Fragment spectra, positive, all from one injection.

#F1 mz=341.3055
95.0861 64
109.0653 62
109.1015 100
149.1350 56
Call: Composition C21H41O3+; not identified further. Confidence 0.92. RT = 248 s Collision energy 30.

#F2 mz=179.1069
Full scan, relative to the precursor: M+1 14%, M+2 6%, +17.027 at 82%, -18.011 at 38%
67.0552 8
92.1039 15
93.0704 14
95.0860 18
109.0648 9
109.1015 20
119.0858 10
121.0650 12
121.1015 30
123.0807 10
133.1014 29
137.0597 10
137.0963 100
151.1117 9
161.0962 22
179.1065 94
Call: Composition C11H15O2+; not identified further. Likely class: Organooxygen compounds. Confidence 1.00. RT = 250 s Collision energy 30.

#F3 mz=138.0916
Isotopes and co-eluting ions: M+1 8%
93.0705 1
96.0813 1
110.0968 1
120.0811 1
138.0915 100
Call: Composition C8H12NO+; not identified further. Confidence 1.00. RT = 250 s Collision energy 30.

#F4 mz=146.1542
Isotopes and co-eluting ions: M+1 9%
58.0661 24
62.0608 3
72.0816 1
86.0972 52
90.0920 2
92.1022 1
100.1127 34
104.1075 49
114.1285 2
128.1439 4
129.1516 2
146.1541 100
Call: C8H20NO+; most likely C8H19NO as [M+H]+. No structure assigned. Likely class: Organonitrogen compounds. Confidence 0.90. RT = 251 s Collision energy 30.
Possible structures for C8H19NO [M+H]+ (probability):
- N-ethyl-N-propylpropan-1-amine oxide, CCC[N+]([O-])(CC)CCC (0.31)
- CCCC[N+](C)([O-])CCC (in silico) (0.06)
- none of these (0.63)

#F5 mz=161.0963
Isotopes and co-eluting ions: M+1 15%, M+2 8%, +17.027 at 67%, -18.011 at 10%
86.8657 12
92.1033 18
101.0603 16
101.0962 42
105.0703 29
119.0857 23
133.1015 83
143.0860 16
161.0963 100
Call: Composition C11H13O+; not identified further. Confidence 1.00. RT = 251 s Collision energy 30.

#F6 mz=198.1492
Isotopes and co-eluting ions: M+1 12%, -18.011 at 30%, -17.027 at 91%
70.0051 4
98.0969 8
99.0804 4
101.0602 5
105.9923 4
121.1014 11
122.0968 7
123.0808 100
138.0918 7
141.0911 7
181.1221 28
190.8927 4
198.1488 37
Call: Composition C11H20NO2+; not identified further. Confidence 1.00. RT = 252 s Collision energy 30.

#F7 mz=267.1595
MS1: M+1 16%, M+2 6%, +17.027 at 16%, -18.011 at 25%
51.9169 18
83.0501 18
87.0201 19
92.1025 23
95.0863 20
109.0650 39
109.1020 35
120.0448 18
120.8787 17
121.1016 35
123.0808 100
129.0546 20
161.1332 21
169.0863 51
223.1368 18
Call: Composition C15H23O4+; not identified further. Confidence 1.00. RT = 252 s Collision energy 30.

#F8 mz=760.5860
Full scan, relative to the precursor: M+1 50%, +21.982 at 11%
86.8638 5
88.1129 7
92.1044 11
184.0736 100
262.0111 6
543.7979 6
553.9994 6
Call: Fragments are those of a phosphatidylcholine. Mass fits PC 34:1, C42H82NO8P, as [M+H]+. RT = 253 s Collision energy 30.

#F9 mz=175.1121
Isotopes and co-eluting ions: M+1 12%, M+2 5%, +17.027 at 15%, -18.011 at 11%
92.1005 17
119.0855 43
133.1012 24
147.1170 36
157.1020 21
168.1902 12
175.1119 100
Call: Composition C12H15O+; not identified further. Confidence 0.97. RT = 254 s Collision energy 30.

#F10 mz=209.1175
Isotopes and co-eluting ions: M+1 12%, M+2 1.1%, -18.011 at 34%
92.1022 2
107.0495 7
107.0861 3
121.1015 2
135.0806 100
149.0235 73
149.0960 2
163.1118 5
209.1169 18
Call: Composition C12H17O3+; not identified further. Possibly formed in the source. Confidence 0.99. RT = 256 s Collision energy 30.

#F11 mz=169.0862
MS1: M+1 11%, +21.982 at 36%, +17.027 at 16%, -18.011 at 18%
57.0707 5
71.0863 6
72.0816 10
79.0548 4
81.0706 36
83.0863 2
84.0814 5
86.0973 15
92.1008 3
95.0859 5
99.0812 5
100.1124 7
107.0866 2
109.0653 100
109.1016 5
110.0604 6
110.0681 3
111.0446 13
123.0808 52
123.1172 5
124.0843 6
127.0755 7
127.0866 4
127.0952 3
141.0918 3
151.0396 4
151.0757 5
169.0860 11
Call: Level 4: C9H13O3+. Co-elutes with F7, which gives this ion as a fragment: possibly formed in the source. RT = 256 s Collision energy 30.

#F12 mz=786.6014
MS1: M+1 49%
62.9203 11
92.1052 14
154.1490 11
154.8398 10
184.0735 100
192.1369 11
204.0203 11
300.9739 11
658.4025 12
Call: Level 3: PC 36:2 | C44H84NO8P | [M+H]+. RT = 256 s Collision energy 30.

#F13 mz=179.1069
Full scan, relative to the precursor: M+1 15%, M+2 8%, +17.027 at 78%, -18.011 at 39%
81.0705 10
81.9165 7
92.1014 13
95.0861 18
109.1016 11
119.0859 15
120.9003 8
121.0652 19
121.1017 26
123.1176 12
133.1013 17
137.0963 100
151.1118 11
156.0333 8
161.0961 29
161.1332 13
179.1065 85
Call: Composition C11H15O2+; not identified further. Likely class: Organooxygen compounds. Confidence 1.00. RT = 259 s Collision energy 30.

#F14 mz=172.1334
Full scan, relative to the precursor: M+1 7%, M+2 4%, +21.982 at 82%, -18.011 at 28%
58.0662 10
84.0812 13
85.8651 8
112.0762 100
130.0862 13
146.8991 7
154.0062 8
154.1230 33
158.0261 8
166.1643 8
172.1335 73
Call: C9H18NO2+; most likely C9H17NO2 as [M+H]+. No structure assigned. Confidence 0.91. RT = 259 s Collision energy 30.

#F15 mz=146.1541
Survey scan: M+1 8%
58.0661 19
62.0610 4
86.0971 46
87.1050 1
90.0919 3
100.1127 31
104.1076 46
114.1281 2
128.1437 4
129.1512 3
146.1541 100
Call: C8H20NO+; most likely C8H19NO as [M+H]+. No structure assigned. Likely class: Organonitrogen compounds. Confidence 0.90. RT = 260 s Collision energy 30.
Possible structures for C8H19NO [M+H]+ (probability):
- N-ethyl-N-propylpropan-1-amine oxide, CCC[N+]([O-])(CC)CCC (0.31)
- CCCC[N+](C)([O-])CCC (in silico) (0.06)
- none of these (0.63)

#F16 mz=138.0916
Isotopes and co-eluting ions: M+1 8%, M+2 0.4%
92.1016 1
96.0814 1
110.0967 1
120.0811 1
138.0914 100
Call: Composition C8H12NO+; not identified further. Confidence 1.00. RT = 260 s Collision energy 30.

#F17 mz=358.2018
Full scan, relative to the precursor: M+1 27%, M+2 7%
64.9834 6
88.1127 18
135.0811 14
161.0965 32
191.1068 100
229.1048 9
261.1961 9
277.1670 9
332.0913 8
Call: Bisphenol A diglycidyl ether, CC(C)(c1ccc(OCC2CO2)cc1)c1ccc(OCC2CO2)cc1; C21H24O4, [M+NH4]+. No standard was run. Likely class: Benzene and substituted derivatives. Confidence 0.91. RT = 261 s Collision energy 30.
Possible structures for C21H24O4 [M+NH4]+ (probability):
- Bisphenol A diglycidyl ether, CC(C)(c1ccc(OCC2CO2)cc1)c1ccc(OCC2CO2)cc1 (0.91)
- none of these (0.09)

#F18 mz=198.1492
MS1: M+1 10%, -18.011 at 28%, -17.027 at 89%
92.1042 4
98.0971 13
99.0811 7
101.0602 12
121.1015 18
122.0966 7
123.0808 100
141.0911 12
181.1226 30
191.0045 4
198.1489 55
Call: Composition C11H20NO2+; not identified further. Confidence 1.00. RT = 261 s Collision energy 30.

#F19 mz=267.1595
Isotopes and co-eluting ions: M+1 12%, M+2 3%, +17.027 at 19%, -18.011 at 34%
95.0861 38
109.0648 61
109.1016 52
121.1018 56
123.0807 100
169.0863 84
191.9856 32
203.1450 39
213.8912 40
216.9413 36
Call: Composition C15H23O4+; not identified further. Confidence 0.97. RT = 261 s Collision energy 30.
Possible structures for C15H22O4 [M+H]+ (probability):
- CC1=COC2OC3(C)CCC4C(C)CCC1C24OO3 (0.13)
- none of these (0.87)

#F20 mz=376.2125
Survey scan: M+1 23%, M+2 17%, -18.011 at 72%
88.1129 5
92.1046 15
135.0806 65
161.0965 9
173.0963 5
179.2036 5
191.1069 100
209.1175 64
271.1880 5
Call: Composition C21H30NO5+; not identified further. Likely class: Benzene and substituted derivatives. Confidence 1.00. RT = 262 s Collision energy 30.

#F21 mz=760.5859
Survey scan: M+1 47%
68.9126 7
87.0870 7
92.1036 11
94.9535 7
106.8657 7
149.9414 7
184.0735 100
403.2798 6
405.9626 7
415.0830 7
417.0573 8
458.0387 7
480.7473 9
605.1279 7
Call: Fragments are those of a phosphatidylcholine. Mass fits PC 34:1, C42H82NO8P, as [M+H]+. RT = 262 s Collision energy 30.

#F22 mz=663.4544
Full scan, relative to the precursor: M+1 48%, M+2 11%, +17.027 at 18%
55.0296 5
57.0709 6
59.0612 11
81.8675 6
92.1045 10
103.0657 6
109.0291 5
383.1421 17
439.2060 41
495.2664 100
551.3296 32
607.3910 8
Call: Tentative: Tris(2,4-di-tert-butylphenyl)phosphate (C42H63O4P, [M+H]+), CC(C)(C)c1ccc(OP(=O)(Oc2ccc(C(C)(C)C)cc2C(C)(C)C)Oc2ccc(C(C)(C)C)cc2C(C)(C)C)c(C(C)(C)C)c1, or a close isomer. Class: Organic phosphoric acids and derivatives. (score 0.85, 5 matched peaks). RT = 264 s Collision energy 30.

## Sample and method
Organism or sample type: Homo sapiens
Instrument: Thermo Q Exactive Orbitrap
Sample metadata: material: melanoma cells; method: positive ion mode, C18 reversed phase; extract: methanol; strain: A375; chromatography: Reversed phase; Phenomenex Kinetex C18 (30 x 2.1mm,1.7 um)
Study: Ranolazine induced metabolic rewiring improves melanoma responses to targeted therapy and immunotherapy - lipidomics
